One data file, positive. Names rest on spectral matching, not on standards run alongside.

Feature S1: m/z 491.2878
small peaks (<10%):
116.0706, 136.0757 [C8H10NO+], 182.0813, 213.1598 [C11H21N2O2+], 263.1393 [C14H19N2O3+]
mid-size peaks (10-40%):
86.0966 [C5H12N+], 185.1649 [C10H21N2O+]
big peaks (>40%):
279.1338 [C14H19N2O4+]
Identity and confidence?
Ion C25H39N4O6+, likely [M+H]+ of C25H38N4O6; structure open. tR 135 s.
Candidates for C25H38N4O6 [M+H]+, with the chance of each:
0.05 CCC(C)C(NC(=O)C(N)C(C)C)C(=O)N1CCCC1C(=O)NC(Cc1ccc(O)cc1)C(=O)O (in silico)
0.03 CC(C)CC(N)C(=O)NC(C(=O)N1CCCC1C(=O)NC(Cc1ccc(O)cc1)C(=O)O)C(C)C (in silico)
0.03 CCC(C)C(N)C(=O)NC(C(=O)N1CCCC1C(=O)NC(Cc1ccc(O)cc1)C(=O)O)C(C)C (in silico)
0.03 CC(C)CC(NC(=O)C(N)C(C)C)C(=O)N1CCCC1C(=O)NC(Cc1ccc(O)cc1)C(=O)O (in silico)
0.86 something else

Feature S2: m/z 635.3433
small peaks (<10%):
126.0549 [C6H8NO2+], 183.1492 [C10H19N2O+], 195.1127 [C10H15N2O2+], 199.1077 [C9H15N2O3+], 211.1441 [C11H19N2O2+], 427.2549 [C20H35N4O6+]
mid-size peaks (10-40%):
86.0965 [C5H12N+], 296.1600 [C14H22N3O4+]
big peaks (>40%):
217.1184 [C9H17N2O4+], 314.1706 [C14H24N3O5+]
What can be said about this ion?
Ion C30H47N6O9+, likely [M+H]+ of C30H46N6O9; structure open. tR 132 s.
Candidates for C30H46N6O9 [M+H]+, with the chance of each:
0.13 CC(C)CC(NC(=O)C1CCCN1C(=O)C1CCC(=O)N1)C(=O)N1CCCC1C(=O)N1CCCC1C(=O)NC(C(=O)O)C(C)O (in silico)
0.03 CCC(C)C(NC(=O)C1CCCN1C(=O)C1CCC(=O)N1)C(=O)N1CCCC1C(=O)N1CCCC1C(=O)NC(C(=O)O)C(C)O (in silico)
0.84 something else

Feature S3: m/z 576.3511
mid-size peaks (10-40%):
116.0706 [C5H10NO2+], 178.1339 [C10H16N3+], 461.2870 [C23H37N6O4+], 576.3510 [precursor]
big peaks (>40%):
110.0713 [C5H8N3+], 183.1492 [C10H19N2O+], 211.1442 [C11H19N2O2+], 223.1555 [C11H19N4O+], 251.1502 [C12H19N4O2+], 326.2073 [C16H28N3O4+]
Identity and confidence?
Ion C28H46N7O6+, likely [M+H]+ of C28H45N7O6; structure open. Likely class: Polypeptides. tR 135 s.
Candidates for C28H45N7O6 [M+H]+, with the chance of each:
0.30 CC(C)CC(NC(=O)C1CCCN1C(=O)C(CC(C)C)NC(=O)C(N)Cc1cnc[nH]1)C(=O)N1CCCC1C(=O)O
0.04 CC(C)CC(N)C(=O)NC(Cc1cnc[nH]1)C(=O)N1CCCC1C(=O)NC(CC(C)C)C(=O)N1CCCC1C(=O)O (in silico)
0.66 something else

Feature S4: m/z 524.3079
small peaks (<10%):
86.0966, 98.0600, 126.0550 [C6H8NO2+], 195.1128 [C10H15N2O2+], 211.1441 [C11H19N2O2+], 296.1598, 524.3086 [precursor]
mid-size peaks (10-40%):
183.1492 [C10H19N2O+]
big peaks (>40%):
217.1184 [C9H17N2O4+], 314.1706 [C14H24N3O5+]
What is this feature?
Ion C25H42N5O7+, likely [M+H]+ of C25H41N5O7; structure open. tR 126 s.
Candidates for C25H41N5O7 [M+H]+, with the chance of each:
0.16 CCC(C)C(NC(=O)C1CCCN1)C(=O)N1CCCC1C(=O)N1CCCC1C(=O)NC(C(=O)O)C(C)O (in silico)
0.08 CC(C)CC(NC(=O)C1CCCN1)C(=O)N1CCCC1C(=O)N1CCCC1C(=O)NC(C(=O)O)C(C)O (in silico)
0.76 something else

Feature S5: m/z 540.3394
mid-size peaks (10-40%):
98.0600 [C5H8NO+], 126.0550 [C6H8NO2+], 308.1965 [C16H26N3O3+], 312.1914 [C15H26N3O4+], 330.2023 [C15H28N3O5+], 540.3391 [precursor]
big peaks (>40%):
86.0965 [C5H12N+], 183.1492 [C10H19N2O+], 211.1441 [C11H19N2O2+], 427.2552 [C20H35N4O6+]
Annotation?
Ion C26H46N5O7+, likely [M+H]+ of C26H45N5O7; structure open. tR 132 s.
Candidates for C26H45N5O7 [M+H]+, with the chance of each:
0.46 CCC(C)C(N)C(=O)N1CCCC1C(=O)N1CCCC1C(=O)NC(CC(C)C)C(=O)NC(C(=O)O)C(C)O
0.04 CCC(C)C(N)C(=O)N1CCCC1C(=O)N1CCCC1C(=O)NC(C(=O)NC(C(=O)O)C(C)O)C(C)CC (in silico)
0.03 CC(C)CC(N)C(=O)N1CCCC1C(=O)N1CCCC1C(=O)NC(CC(C)C)C(=O)NC(C(=O)O)C(C)O (in silico)
0.47 something else

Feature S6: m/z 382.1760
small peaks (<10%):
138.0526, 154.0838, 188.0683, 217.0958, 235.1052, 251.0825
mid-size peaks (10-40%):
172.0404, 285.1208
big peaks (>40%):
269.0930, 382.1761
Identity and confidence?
Unknown. tR 126 s.

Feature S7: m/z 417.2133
small peaks (<10%):
417.2134 [precursor]
mid-size peaks (10-40%):
116.0706 [C5H10NO2+], 120.0808 [C8H10N+], 263.1389 [C14H19N2O3+], 274.1548 [C15H20N3O2+], 302.1496 [C16H20N3O3+]
big peaks (>40%):
127.0866 [C6H11N2O+], 155.0815 [C7H11N2O2+]
Annotation?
Ion C21H29N4O5+, likely [M+H]+ of C21H28N4O5; structure open. tR 136 s.
Candidates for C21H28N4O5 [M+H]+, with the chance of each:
0.21 NCC(=O)N1CCCC1C(=O)NC(Cc1ccccc1)C(=O)N1CCCC1C(=O)O (in silico)
0.79 something else

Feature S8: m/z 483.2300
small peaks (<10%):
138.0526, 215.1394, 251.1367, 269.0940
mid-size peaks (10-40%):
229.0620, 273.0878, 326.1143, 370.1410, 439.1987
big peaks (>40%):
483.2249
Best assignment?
Unknown. tR 136 s.

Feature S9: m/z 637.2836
small peaks (<10%):
141.1022 [C7H13N2O+]
mid-size peaks (10-40%):
157.0973 [C7H13N2O2+], 166.0864 [C9H12NO2+], 171.0765 [C7H11N2O3+], 189.0871 [C7H13N2O4+], 217.0820 [C8H13N2O5+], 253.1183 [C12H17N2O4+], 421.2082
big peaks (>40%):
185.0921 [C8H13N2O3+], 350.1714 [C17H24N3O5+]
Annotation?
Ion C28H41N6O11+, likely [M+H]+ of C28H40N6O11; structure open. tR 129 s.
Candidates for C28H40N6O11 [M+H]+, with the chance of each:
0.10 CC(NC(=O)C(CC(=O)O)NC(=O)C(N)C(C)O)C(=O)N1CCCC1C(=O)NC(CO)C(=O)NC(Cc1ccccc1)C(=O)O (in silico)
0.90 something else

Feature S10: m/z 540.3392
small peaks (<10%):
312.1914 [C15H26N3O4+]
mid-size peaks (10-40%):
98.0601 [C5H8NO+], 126.0550 [C6H8NO2+], 308.1965 [C16H26N3O3+], 330.2023 [C15H28N3O5+], 540.3397 [precursor]
big peaks (>40%):
86.0965 [C5H12N+], 183.1492 [C10H19N2O+], 211.1441 [C11H19N2O2+], 427.2552 [C20H35N4O6+]
Which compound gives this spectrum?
Ion C26H46N5O7+, likely [M+H]+ of C26H45N5O7; structure open. tR 137 s.
Candidates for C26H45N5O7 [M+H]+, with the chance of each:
0.46 CCC(C)C(N)C(=O)N1CCCC1C(=O)N1CCCC1C(=O)NC(CC(C)C)C(=O)NC(C(=O)O)C(C)O
0.04 CCC(C)C(N)C(=O)N1CCCC1C(=O)N1CCCC1C(=O)NC(C(=O)NC(C(=O)O)C(C)O)C(C)CC (in silico)
0.03 CC(C)CC(N)C(=O)N1CCCC1C(=O)N1CCCC1C(=O)NC(CC(C)C)C(=O)NC(C(=O)O)C(C)O (in silico)
0.47 something else

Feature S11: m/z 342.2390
small peaks (<10%):
98.0600 [C5H8NO+], 211.1441 [C11H19N2O2+]
mid-size peaks (10-40%):
86.0965 [C5H12N+], 183.1492 [C10H19N2O+], 342.2389 [precursor]
big peaks (>40%):
229.1547 [C11H21N2O3+]
Best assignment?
Level 2: diprotin A | C17H31N3O4 | [M+H]+ | CCC(C)C(N)C(=O)N1CCCC1C(=O)NC(C(=O)O)C(C)CC Isomers are not excluded. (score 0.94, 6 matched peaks). tR 132 s.

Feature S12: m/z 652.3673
small peaks (<10%):
180.1133 [C9H14N3O+]
mid-size peaks (10-40%):
86.0966 [C5H12N+], 208.1082 [C10H14N3O2+], 276.1706 [C15H22N3O2+], 322.1760 [C16H24N3O4+], 339.2027, 634.3566 [C30H48N7O8+ loss of H2O], 652.3682 [precursor]
big peaks (>40%):
217.1185 [C9H17N2O4+], 314.1707 [C14H24N3O5+]
Annotation?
Ion C30H50N7O9+, likely [M+H]+ of C30H49N7O9; structure open. tR 128 s.
Candidates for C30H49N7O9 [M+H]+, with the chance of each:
0.16 CC(C)CC(NC(=O)C1CCCN1C(=O)C(N)CCC(N)=O)C(=O)N1CCCC1C(=O)N1CCCC1C(=O)NC(C(=O)O)C(C)O (in silico)
0.84 something else

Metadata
The study covers: Pseudomonas, Bacillus
Mass spectrometer: Q Exactive
Study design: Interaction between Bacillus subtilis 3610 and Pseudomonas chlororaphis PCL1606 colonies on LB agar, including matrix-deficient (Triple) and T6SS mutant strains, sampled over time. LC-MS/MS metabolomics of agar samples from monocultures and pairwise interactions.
Preparation in this study: Agar sections from petri dish cultures on LB; UHPLC C18 Kinetex column, water/acetonitrile with 0.1% formic acid gradient; Q Exactive positive mode data-dependent MS/MS.
This injection: time: 96 h; medium: LB agar
Data set: Pseud Bac timecourse 2
Accession: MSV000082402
